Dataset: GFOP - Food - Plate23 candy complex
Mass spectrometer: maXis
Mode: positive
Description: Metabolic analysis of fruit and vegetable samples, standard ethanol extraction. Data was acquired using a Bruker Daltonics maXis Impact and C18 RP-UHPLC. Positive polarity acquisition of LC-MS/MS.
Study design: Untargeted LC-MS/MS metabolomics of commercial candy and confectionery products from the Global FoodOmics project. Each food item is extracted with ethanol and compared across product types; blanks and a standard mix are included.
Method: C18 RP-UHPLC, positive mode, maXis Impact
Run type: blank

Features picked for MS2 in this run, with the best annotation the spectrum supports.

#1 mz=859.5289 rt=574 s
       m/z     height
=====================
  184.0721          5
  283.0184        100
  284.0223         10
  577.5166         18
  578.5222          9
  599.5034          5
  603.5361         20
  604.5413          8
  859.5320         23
Fragments: 603.5361 C39H71O4+, 599.5034 C39H67O4+, 283.0184 C6H13NaO9P+. C43H81NaO13P+; most likely C43H81O13P as [M+Na]+. No structure assigned. Likely class: Glycerophospholipids.

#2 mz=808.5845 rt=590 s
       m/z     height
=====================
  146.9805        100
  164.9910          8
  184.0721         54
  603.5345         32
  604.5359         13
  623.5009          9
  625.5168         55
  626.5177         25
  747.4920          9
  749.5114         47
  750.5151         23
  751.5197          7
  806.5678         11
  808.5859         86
C44H84NO8P, [M+Na]+: PC 36:2 or an isomer (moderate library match). Compound class: phosphatidylcholine.

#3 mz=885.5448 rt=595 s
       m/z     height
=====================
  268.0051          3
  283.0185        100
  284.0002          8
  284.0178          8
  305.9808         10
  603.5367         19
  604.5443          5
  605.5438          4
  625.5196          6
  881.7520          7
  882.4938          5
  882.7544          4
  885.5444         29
C45H83NaO13P+; most likely C45H83O13P as [M+Na]+. No structure assigned. Likely class: Glycerophospholipids.

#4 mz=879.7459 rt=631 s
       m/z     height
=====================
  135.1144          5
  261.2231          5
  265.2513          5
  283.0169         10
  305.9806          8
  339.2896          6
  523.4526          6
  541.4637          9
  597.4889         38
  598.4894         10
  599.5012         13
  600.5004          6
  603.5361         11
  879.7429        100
C57H99O6+; most likely C57H98O6 as [M+H]+. No structure assigned. Likely class: Glycerolipids.

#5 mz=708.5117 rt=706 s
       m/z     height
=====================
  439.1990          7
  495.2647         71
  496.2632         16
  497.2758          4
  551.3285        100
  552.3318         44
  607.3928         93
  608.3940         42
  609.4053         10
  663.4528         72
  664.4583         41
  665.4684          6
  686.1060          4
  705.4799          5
No confident match or formula.

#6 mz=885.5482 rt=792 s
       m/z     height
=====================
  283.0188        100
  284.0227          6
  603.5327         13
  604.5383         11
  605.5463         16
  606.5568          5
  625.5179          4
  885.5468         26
C45H83NaO13P+; most likely C45H83O13P as [M+Na]+. No structure assigned. Likely class: Glycerophospholipids.
